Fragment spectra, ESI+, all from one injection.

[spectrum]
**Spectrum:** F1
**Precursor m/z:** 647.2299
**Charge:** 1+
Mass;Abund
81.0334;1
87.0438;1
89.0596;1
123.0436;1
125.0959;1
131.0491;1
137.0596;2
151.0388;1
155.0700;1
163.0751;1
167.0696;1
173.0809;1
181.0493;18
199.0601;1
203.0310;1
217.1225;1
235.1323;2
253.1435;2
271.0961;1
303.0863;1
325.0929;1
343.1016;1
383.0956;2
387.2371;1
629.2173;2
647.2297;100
Likely formula C30H40O14 ([M+Na]+, ion C30H40NaO14+). Estimated probability 0.91. Retention 3.8 min.
Possible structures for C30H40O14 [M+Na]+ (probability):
COc1cc(C(=O)OCC2OC(OC3CC4(C)COC(C)(C3)C4(O)C=CC(C)=CC(=O)O)C(O)C(O)C2O)cc(OC)c1O, p=0.40
none of these, p=0.60
Peak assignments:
89.0596 C4H9O2+
123.0436 C7H7O2+
131.0491 C9H7O+
137.0596 C8H9O2+
151.0388 C8H7O3+
155.0700 C8H11O3+
163.0751 C10H11O2+
173.0809 C8H13O4+
181.0493 C9H9O4+
199.0601 C9H11O5+
217.1225 C14H17O2+
235.1323 C14H19O3+
253.1435 C14H21O4+
271.0961 C16H15O4+
343.1016 C15H19O9+
387.2371 C20H35O7+
647.2297 C30H40NaO14+ (precursor)

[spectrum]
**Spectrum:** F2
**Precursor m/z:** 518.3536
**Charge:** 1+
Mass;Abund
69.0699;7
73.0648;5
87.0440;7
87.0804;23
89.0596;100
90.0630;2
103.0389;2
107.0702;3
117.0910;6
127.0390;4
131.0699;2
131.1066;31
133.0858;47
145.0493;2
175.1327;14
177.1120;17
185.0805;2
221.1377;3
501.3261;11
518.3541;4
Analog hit: dodecaethylene glycol | OCCOCCOCCOCCOCCOCCOCCOCCOCCOCCOCCOCCO | [M+NH4]+ | delta -46.0055 | -CH2O2. (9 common, 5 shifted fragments) That gives C23H48O11 ([M+NH4]+). The link is tentative. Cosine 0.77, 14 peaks. Retention 3.9 min.
Peak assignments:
73.0648 C4H9O+
87.0440 C4H7O2+
87.0804 C5H11O+
89.0596 C4H9O2+
117.0910 C6H13O2+
131.0699 C6H11O3+
131.1066 C7H15O2+
133.0858 C6H13O3+
175.1327 C9H19O3+
177.1120 C8H17O4+
221.1377 C10H21O5+
501.3261 C23H49O11+
518.3541 C23H52NO11+ (precursor)

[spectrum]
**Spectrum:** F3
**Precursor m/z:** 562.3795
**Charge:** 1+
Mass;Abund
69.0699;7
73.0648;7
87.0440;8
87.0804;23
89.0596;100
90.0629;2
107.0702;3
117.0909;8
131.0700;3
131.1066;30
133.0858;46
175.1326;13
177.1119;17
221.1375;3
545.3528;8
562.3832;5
Likely formula C25H52O12 ([M+NH4]+, ion C25H56NO12+). Estimated probability 0.99. Retention 4.0 min.
Possible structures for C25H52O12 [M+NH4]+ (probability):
CCCOCCOCCOCCOCCOCCOCCOCCOCCOCCOCCOCCO, p=0.43
CC(C)OCCOCCOCCOCCOCCOCCOCCOCCOCCOCCOCCO, p=0.24
none of these, p=0.33
Peak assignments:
69.0699 C5H9+
73.0648 C4H9O+
87.0440 C4H7O2+
87.0804 C5H11O+
89.0596 C4H9O2+
117.0909 C6H13O2+
131.1066 C7H15O2+
133.0858 C6H13O3+
175.1326 C9H19O3+
177.1119 C8H17O4+
545.3528 C25H53O12+
562.3832 C25H56NO12+ (precursor)

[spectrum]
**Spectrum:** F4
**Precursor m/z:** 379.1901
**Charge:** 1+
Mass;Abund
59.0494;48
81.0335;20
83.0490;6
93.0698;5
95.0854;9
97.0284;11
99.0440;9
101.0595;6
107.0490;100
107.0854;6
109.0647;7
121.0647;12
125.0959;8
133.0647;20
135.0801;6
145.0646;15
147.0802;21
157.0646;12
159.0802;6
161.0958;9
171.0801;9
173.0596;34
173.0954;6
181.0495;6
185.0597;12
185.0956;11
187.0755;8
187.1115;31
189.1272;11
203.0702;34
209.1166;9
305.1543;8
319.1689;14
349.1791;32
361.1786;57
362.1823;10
The ion is C24H27O4+. Estimated probability 0.99. Retention 4.1 min.
Peak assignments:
59.0494 C3H7O+
81.0335 C5H5O+
83.0490 C5H7O+
93.0698 C7H9+
95.0854 C7H11+
97.0284 C5H5O2+
99.0440 C5H7O2+
101.0595 C5H9O2+
107.0490 C7H7O+
107.0854 C8H11+
109.0647 C7H9O+
121.0647 C8H9O+
125.0959 C8H13O+
133.0647 C9H9O+
135.0801 C9H11O+
145.0646 C10H9O+
147.0802 C10H11O+
157.0646 C11H9O+
159.0802 C11H11O+
161.0958 C11H13O+
171.0801 C12H11O+
173.0596 C11H9O2+
173.0954 C12H13O+
181.0495 C9H9O4+
185.0597 C12H9O2+
185.0956 C13H13O+
187.0755 C12H11O2+
187.1115 C13H15O+
189.1272 C13H17O+
203.0702 C12H11O3+
209.1166 C12H17O3+
305.1543 C21H21O2+
319.1689 C22H23O2+
349.1791 C23H25O3+
361.1786 C24H25O3+

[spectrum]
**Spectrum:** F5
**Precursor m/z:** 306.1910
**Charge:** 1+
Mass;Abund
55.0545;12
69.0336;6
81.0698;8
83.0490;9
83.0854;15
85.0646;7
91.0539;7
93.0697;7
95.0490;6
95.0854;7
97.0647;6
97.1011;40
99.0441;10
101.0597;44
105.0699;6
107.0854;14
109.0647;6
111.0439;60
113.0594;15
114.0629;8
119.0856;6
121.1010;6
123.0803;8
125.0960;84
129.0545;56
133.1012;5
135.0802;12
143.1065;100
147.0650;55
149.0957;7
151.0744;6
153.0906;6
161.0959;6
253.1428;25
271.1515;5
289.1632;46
The ion is C14H28NO6+. Estimated probability 1.00. Retention 4.4 min.
Peak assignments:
55.0545 C4H7+
69.0336 C4H5O+
81.0698 C6H9+
83.0490 C5H7O+
83.0854 C6H11+
85.0646 C5H9O+
91.0539 C7H7+
93.0697 C7H9+
95.0490 C6H7O+
95.0854 C7H11+
97.0647 C6H9O+
97.1011 C7H13+
99.0441 C5H7O2+
101.0597 C5H9O2+
105.0699 C8H9+
107.0854 C8H11+
109.0647 C7H9O+
111.0439 C6H7O2+
113.0594 C6H9O2+
119.0856 C9H11+
121.1010 C9H13+
123.0803 C8H11O+
125.0960 C8H13O+
129.0545 C6H9O3+
133.1012 C10H13+
135.0802 C9H11O+
143.1065 C8H15O2+
147.0650 C6H11O4+
149.0957 C10H13O+
151.0744 C9H11O2+
153.0906 C9H13O2+
161.0959 C11H13O+
253.1428 C14H21O4+

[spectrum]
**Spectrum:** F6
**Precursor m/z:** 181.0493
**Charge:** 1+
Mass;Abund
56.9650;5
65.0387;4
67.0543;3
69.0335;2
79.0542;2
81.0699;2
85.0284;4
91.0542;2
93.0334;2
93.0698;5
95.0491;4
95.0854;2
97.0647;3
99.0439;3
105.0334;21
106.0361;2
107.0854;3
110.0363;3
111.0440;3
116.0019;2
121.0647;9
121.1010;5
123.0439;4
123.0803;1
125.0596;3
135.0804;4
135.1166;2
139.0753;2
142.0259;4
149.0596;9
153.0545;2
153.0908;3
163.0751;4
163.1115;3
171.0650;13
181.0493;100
The ion is C9H9O4+. Possibly formed in the source. Estimated probability 1.00. Retention 4.6 min.
Peak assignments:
65.0387 C5H5+
67.0543 C5H7+
69.0335 C4H5O+
79.0542 C6H7+
81.0699 C6H9+
85.0284 C4H5O2+
91.0542 C7H7+
93.0334 C6H5O+
93.0698 C7H9+
95.0491 C6H7O+
97.0647 C6H9O+
99.0439 C5H7O2+
105.0334 C7H5O+
110.0363 C6H6O2+•
111.0440 C6H7O2+
123.0439 C7H7O2+
125.0596 C7H9O2+
142.0259 C6H6O4+•
153.0545 C8H9O3+
181.0493 C9H9O4+ (precursor)

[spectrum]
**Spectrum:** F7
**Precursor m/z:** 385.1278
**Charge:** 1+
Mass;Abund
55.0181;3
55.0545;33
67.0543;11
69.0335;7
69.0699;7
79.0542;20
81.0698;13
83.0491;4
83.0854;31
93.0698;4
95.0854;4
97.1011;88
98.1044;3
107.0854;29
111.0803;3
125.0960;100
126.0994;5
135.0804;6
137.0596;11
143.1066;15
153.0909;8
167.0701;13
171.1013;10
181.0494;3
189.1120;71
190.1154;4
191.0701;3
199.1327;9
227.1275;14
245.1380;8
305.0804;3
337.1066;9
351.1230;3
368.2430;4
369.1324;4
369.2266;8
Level 4: C21H21O7+. Retention 4.7 min.
Peak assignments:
55.0545 C4H7+
67.0543 C5H7+
69.0335 C4H5O+
69.0699 C5H9+
79.0542 C6H7+
81.0698 C6H9+
83.0491 C5H7O+
83.0854 C6H11+
97.1011 C7H13+
107.0854 C8H11+
125.0960 C8H13O+
135.0804 C9H11O+
137.0596 C8H9O2+
153.0909 C9H13O2+
167.0701 C9H11O3+
171.1013 C9H15O3+
337.1066 C20H17O5+

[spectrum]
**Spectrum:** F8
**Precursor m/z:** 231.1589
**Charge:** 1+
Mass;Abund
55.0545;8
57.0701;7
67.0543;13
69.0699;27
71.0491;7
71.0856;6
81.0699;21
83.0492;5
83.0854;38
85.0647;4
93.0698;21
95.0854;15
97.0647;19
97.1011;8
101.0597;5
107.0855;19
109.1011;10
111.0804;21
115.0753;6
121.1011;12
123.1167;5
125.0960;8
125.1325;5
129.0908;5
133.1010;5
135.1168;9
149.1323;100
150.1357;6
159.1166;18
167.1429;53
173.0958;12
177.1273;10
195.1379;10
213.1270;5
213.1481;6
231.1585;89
Likely formula C12H22O4 ([M+H]+, ion C12H23O4+). Estimated probability 0.98. Retention 4.7 min.
Possible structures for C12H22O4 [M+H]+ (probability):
Dodecanedioic acid, O=C(O)CCCCCCCCCCC(=O)O, p=0.39
none of these, p=0.61
Peak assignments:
55.0545 C4H7+
57.0701 C4H9+
67.0543 C5H7+
69.0699 C5H9+
71.0491 C4H7O+
71.0856 C5H11+
81.0699 C6H9+
83.0492 C5H7O+
83.0854 C6H11+
85.0647 C5H9O+
93.0698 C7H9+
95.0854 C7H11+
97.0647 C6H9O+
97.1011 C7H13+
101.0597 C5H9O2+
107.0855 C8H11+
109.1011 C8H13+
111.0804 C7H11O+
115.0753 C6H11O2+
121.1011 C9H13+
123.1167 C9H15+
125.0960 C8H13O+
125.1325 C9H17+
129.0908 C7H13O2+
133.1010 C10H13+
135.1168 C10H15+
149.1323 C11H17+
159.1166 C12H15+
167.1429 C11H19O+
177.1273 C12H17O+
195.1379 C12H19O2+
213.1481 C12H21O3+
231.1585 C12H23O4+ (precursor)

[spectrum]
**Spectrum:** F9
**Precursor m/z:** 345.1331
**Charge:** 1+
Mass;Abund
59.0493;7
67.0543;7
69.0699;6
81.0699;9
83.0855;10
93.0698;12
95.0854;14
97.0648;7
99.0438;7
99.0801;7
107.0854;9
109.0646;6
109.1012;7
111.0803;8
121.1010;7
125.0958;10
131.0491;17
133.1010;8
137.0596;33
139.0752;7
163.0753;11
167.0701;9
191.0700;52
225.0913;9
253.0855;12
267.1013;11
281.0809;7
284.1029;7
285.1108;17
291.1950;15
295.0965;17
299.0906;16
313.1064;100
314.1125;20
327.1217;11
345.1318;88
The ion is C19H21O6+. Estimated probability 0.99. Retention 5.0 min.
Peak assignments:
59.0493 C3H7O+
67.0543 C5H7+
69.0699 C5H9+
81.0699 C6H9+
83.0855 C6H11+
93.0698 C7H9+
95.0854 C7H11+
97.0648 C6H9O+
99.0438 C5H7O2+
99.0801 C6H11O+
107.0854 C8H11+
109.0646 C7H9O+
109.1012 C8H13+
111.0803 C7H11O+
121.1010 C9H13+
125.0958 C8H13O+
131.0491 C9H7O+
133.1010 C10H13+
137.0596 C8H9O2+
139.0752 C8H11O2+
163.0753 C10H11O2+
167.0701 C9H11O3+
191.0700 C11H11O3+
225.0913 C15H13O2+
253.0855 C16H13O3+
267.1013 C17H15O3+
281.0809 C17H13O4+
295.0965 C18H15O4+
299.0906 C17H15O5+
313.1064 C18H17O5+
327.1217 C19H19O5+
345.1318 C19H21O6+ (precursor)

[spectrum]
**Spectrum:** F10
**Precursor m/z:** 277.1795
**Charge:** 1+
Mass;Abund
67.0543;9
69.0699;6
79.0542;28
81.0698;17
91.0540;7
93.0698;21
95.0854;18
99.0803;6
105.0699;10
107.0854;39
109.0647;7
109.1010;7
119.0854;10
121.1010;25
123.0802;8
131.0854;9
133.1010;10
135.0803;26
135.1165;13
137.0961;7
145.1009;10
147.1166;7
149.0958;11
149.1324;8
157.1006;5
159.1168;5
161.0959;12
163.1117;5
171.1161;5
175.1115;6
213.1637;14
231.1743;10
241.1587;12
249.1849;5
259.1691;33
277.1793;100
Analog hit: 8-[3-oxo-2-[(E)-pent-2-enyl]cyclopenten-1-yl]octanoic acid | CCC=CCC1=C(CCCCCCCC(=O)O)CCC1=O | [M+H]+ | delta -16.0313 | -CH4. 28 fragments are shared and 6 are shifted. That gives C17H24O3 ([M+H]+). The scaffold is a hypothesis. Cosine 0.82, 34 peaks. Retention 5.0 min.
Peak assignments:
79.0542 C6H7+
81.0698 C6H9+
91.0540 C7H7+
93.0698 C7H9+
95.0854 C7H11+
105.0699 C8H9+
107.0854 C8H11+
109.0647 C7H9O+
109.1010 C8H13+
119.0854 C9H11+
121.1010 C9H13+
123.0802 C8H11O+
131.0854 C10H11+
133.1010 C10H13+
135.0803 C9H11O+
135.1165 C10H15+
137.0961 C9H13O+
145.1009 C11H13+
147.1166 C11H15+
149.0958 C10H13O+
149.1324 C11H17+
157.1006 C12H13+
159.1168 C12H15+
161.0959 C11H13O+
163.1117 C11H15O+
175.1115 C12H15O+
231.1743 C16H23O+
241.1587 C17H21O+
259.1691 C17H23O2+
277.1793 C17H25O3+ (precursor)

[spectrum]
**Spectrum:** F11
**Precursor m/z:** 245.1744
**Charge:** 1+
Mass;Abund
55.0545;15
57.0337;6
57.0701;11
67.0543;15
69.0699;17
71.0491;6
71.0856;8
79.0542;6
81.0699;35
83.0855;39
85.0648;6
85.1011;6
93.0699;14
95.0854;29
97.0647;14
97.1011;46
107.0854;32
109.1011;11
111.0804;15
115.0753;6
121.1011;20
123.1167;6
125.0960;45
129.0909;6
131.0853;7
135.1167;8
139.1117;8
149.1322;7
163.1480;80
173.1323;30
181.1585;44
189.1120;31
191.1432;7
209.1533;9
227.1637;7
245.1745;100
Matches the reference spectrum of Brassylic acid. Formula C13H24O4, ion [M+H]+, structure O=C(O)CCCCCCCCCCCC(=O)O. Chain isomers are possible. Retention 5.1 min.
Peak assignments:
55.0545 C4H7+
57.0701 C4H9+
67.0543 C5H7+
69.0699 C5H9+
71.0491 C4H7O+
71.0856 C5H11+
79.0542 C6H7+
81.0699 C6H9+
83.0855 C6H11+
85.0648 C5H9O+
85.1011 C6H13+
93.0699 C7H9+
95.0854 C7H11+
97.0647 C6H9O+
97.1011 C7H13+
107.0854 C8H11+
109.1011 C8H13+
111.0804 C7H11O+
115.0753 C6H11O2+
121.1011 C9H13+
123.1167 C9H15+
125.0960 C8H13O+
129.0909 C7H13O2+
131.0853 C10H11+
135.1167 C10H15+
139.1117 C9H15O+
149.1322 C11H17+
163.1480 C12H19+
173.1323 C13H17+
181.1585 C12H21O+
191.1432 C13H19O+
209.1533 C13H21O2+
227.1637 C13H23O3+
245.1745 C13H25O4+ (precursor)

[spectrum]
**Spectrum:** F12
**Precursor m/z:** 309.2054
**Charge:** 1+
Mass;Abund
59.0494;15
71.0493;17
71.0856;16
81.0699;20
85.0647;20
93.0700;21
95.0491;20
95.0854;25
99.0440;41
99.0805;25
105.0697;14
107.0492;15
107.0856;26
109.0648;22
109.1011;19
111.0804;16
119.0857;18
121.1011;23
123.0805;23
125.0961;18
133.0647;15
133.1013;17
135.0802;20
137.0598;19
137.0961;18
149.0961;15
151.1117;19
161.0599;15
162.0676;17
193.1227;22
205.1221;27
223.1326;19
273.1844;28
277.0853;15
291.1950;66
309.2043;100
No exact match. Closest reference: FA 18:3;O2 ([M+H-H2O]+ 293.2111), shifted by +15.9949 (+O). (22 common, 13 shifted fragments) That gives C18H29O4+. The link is tentative. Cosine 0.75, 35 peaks. Retention 5.2 min.
Peak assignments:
71.0493 C4H7O+
71.0856 C5H11+
81.0699 C6H9+
85.0647 C5H9O+
93.0700 C7H9+
95.0491 C6H7O+
95.0854 C7H11+
99.0440 C5H7O2+
99.0805 C6H11O+
105.0697 C8H9+
107.0492 C7H7O+
107.0856 C8H11+
109.0648 C7H9O+
109.1011 C8H13+
111.0804 C7H11O+
119.0857 C9H11+
121.1011 C9H13+
123.0805 C8H11O+
125.0961 C8H13O+
133.0647 C9H9O+
133.1013 C10H13+
135.0802 C9H11O+
137.0598 C8H9O2+
137.0961 C9H13O+
149.0961 C10H13O+
151.1117 C10H15O+
193.1227 C12H17O2+
205.1221 C13H17O2+
223.1326 C13H19O3+
291.1950 C18H27O3+
309.2043 C18H29O4+ (precursor)

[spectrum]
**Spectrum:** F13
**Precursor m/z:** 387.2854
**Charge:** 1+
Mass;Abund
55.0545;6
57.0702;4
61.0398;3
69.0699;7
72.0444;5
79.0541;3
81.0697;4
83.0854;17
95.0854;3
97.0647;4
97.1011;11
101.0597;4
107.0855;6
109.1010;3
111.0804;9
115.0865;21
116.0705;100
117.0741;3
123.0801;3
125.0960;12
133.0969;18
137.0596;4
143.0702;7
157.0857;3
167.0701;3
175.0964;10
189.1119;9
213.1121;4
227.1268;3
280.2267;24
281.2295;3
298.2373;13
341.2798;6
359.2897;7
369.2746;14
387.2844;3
Ion formula probably C20H39N2O5+. Estimated probability 0.69. Retention 5.4 min.
Possible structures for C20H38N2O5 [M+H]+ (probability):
NCCCC(NC(=O)CCCCCCCCCCCCCC(=O)O)C(=O)O (in silico), p=0.15
none of these, p=0.85
Peak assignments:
55.0545 C4H7+
69.0699 C5H9+
72.0444 C3H6NO+
81.0697 C6H9+
83.0854 C6H11+
97.1011 C7H13+
107.0855 C8H11+
111.0804 C7H11O+
115.0865 C5H11N2O+
116.0705 C5H10NO2+
125.0960 C8H13O+
133.0969 C5H13N2O2+
137.0596 C8H9O2+
143.0702 C7H11O3+
175.0964 C8H15O4+
189.1119 C9H17O4+
213.1121 C11H17O4+
280.2267 C17H30NO2+
298.2373 C17H32NO3+
341.2798 C19H37N2O3+
359.2897 C19H39N2O4+
369.2746 C20H37N2O4+
387.2844 C20H39N2O5+ (precursor)

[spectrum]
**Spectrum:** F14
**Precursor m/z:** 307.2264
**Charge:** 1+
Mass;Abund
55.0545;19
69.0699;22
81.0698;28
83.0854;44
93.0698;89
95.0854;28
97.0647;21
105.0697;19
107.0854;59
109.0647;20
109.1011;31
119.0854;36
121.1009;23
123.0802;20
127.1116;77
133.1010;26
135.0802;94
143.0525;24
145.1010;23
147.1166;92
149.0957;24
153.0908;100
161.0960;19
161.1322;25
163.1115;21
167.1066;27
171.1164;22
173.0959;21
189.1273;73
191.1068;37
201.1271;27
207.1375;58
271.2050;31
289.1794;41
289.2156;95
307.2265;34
The ion is C19H31O3+. Estimated probability 1.00. Retention 5.5 min.
Peak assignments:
55.0545 C4H7+
69.0699 C5H9+
81.0698 C6H9+
83.0854 C6H11+
93.0698 C7H9+
95.0854 C7H11+
97.0647 C6H9O+
105.0697 C8H9+
107.0854 C8H11+
109.0647 C7H9O+
109.1011 C8H13+
119.0854 C9H11+
121.1009 C9H13+
123.0802 C8H11O+
127.1116 C8H15O+
133.1010 C10H13+
135.0802 C9H11O+
145.1010 C11H13+
147.1166 C11H15+
149.0957 C10H13O+
153.0908 C9H13O2+
161.0960 C11H13O+
161.1322 C12H17+
163.1115 C11H15O+
167.1066 C10H15O2+
189.1273 C13H17O+
191.1068 C12H15O2+
207.1375 C13H19O2+
271.2050 C19H27O+
289.2156 C19H29O2+
307.2265 C19H31O3+ (precursor)

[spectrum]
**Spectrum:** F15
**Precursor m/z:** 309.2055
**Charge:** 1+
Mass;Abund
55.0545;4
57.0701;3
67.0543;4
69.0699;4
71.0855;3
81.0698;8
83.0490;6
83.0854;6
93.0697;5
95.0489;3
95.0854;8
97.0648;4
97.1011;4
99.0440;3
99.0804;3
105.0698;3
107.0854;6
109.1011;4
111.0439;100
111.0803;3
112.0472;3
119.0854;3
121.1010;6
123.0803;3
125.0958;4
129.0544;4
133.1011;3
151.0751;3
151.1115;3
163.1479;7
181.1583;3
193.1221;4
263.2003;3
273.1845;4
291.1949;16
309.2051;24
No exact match. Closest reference: FA 18:3;O2 ([M+H-H2O]+ 293.2111), shifted by +15.9949 (+O). 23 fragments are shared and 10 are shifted. Ion formula C18H29O4+. The formula is firmer than the structure. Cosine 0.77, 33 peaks. Retention 5.7 min.
Peak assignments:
55.0545 C4H7+
67.0543 C5H7+
69.0699 C5H9+
71.0855 C5H11+
81.0698 C6H9+
83.0490 C5H7O+
83.0854 C6H11+
93.0697 C7H9+
95.0489 C6H7O+
95.0854 C7H11+
97.0648 C6H9O+
97.1011 C7H13+
99.0440 C5H7O2+
99.0804 C6H11O+
105.0698 C8H9+
107.0854 C8H11+
109.1011 C8H13+
111.0439 C6H7O2+
111.0803 C7H11O+
119.0854 C9H11+
121.1010 C9H13+
123.0803 C8H11O+
125.0958 C8H13O+
133.1011 C10H13+
151.0751 C9H11O2+
151.1115 C10H15O+
193.1221 C12H17O2+
291.1949 C18H27O3+
309.2051 C18H29O4+ (precursor)

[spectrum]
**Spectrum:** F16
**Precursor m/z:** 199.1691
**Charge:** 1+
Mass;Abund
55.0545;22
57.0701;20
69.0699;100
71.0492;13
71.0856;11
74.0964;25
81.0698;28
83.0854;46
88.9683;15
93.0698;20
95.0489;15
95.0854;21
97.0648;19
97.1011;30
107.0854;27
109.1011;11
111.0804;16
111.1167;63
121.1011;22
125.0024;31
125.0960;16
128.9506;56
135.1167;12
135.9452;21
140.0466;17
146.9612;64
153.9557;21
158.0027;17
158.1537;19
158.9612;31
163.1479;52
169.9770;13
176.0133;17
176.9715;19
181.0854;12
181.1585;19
The ion is C12H23O2+. Possibly formed in the source. Estimated probability 1.00. Retention 5.7 min.
Peak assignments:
55.0545 C4H7+
57.0701 C4H9+
69.0699 C5H9+
71.0492 C4H7O+
71.0856 C5H11+
81.0698 C6H9+
83.0854 C6H11+
93.0698 C7H9+
95.0489 C6H7O+
95.0854 C7H11+
97.0648 C6H9O+
97.1011 C7H13+
107.0854 C8H11+
109.1011 C8H13+
111.0804 C7H11O+
111.1167 C8H15+
121.1011 C9H13+
125.0960 C8H13O+
135.1167 C10H15+
163.1479 C12H19+
181.1585 C12H21O+

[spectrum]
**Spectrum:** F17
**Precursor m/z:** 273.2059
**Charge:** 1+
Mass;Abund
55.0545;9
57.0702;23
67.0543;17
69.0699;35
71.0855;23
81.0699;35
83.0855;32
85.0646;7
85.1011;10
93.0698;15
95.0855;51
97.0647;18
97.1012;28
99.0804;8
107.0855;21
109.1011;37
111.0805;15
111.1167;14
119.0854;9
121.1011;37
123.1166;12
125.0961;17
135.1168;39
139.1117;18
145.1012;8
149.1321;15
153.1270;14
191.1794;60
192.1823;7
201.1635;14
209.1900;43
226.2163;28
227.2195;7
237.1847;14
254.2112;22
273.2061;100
Likely formula C15H28O4 ([M+H]+, ion C15H29O4+). Class: Fatty Acyls. Estimated probability 0.99. Retention 5.8 min.
Possible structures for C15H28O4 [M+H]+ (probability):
Pentadecanedioic acid, O=C(O)CCCCCCCCCCCCCC(=O)O, p=0.46
none of these, p=0.54
Peak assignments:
55.0545 C4H7+
57.0702 C4H9+
67.0543 C5H7+
69.0699 C5H9+
71.0855 C5H11+
81.0699 C6H9+
83.0855 C6H11+
85.0646 C5H9O+
85.1011 C6H13+
93.0698 C7H9+
95.0855 C7H11+
97.0647 C6H9O+
97.1012 C7H13+
99.0804 C6H11O+
107.0855 C8H11+
109.1011 C8H13+
111.0805 C7H11O+
111.1167 C8H15+
119.0854 C9H11+
121.1011 C9H13+
123.1166 C9H15+
125.0961 C8H13O+
135.1168 C10H15+
139.1117 C9H15O+
145.1012 C11H13+
149.1321 C11H17+
153.1270 C10H17O+
191.1794 C14H23+
201.1635 C15H21+
209.1900 C14H25O+
237.1847 C15H25O2+
273.2061 C15H29O4+ (precursor)

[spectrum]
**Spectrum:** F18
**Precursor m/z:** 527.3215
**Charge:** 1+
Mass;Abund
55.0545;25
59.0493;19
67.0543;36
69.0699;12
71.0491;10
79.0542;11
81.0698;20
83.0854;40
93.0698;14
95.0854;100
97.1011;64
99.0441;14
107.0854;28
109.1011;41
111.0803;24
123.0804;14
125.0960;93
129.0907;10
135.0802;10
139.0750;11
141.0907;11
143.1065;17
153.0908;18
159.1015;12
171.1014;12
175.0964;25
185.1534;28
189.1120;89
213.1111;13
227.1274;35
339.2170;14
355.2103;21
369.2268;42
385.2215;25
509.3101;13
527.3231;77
The ion is best explained as C28H47O9+. Retention 5.9 min.
Peak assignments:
55.0545 C4H7+
59.0493 C3H7O+
67.0543 C5H7+
69.0699 C5H9+
71.0491 C4H7O+
79.0542 C6H7+
81.0698 C6H9+
83.0854 C6H11+
93.0698 C7H9+
95.0854 C7H11+
97.1011 C7H13+
99.0441 C5H7O2+
107.0854 C8H11+
109.1011 C8H13+
111.0803 C7H11O+
123.0804 C8H11O+
125.0960 C8H13O+
129.0907 C7H13O2+
135.0802 C9H11O+
139.0750 C8H11O2+
141.0907 C8H13O2+
143.1065 C8H15O2+
153.0908 C9H13O2+
159.1015 C8H15O3+
171.1014 C9H15O3+
175.0964 C8H15O4+
185.1534 C11H21O2+
189.1120 C9H17O4+
213.1111 C11H17O4+
227.1274 C12H19O4+
339.2170 C19H31O5+
355.2103 C19H31O6+
369.2268 C20H33O6+
385.2215 C20H33O7+
509.3101 C28H45O8+
527.3231 C28H47O9+ (precursor)

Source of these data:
Source given for the study: built environment
Mass spectrometer: Q Exactive
Study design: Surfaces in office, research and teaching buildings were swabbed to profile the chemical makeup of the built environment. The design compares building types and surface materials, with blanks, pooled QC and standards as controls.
Material: plastic surface swab
Setting: research building
Method: C18 positive ESI Q Exactive Plus
Surface location: water_fountain
Extract: 50% ethanol
Dataset: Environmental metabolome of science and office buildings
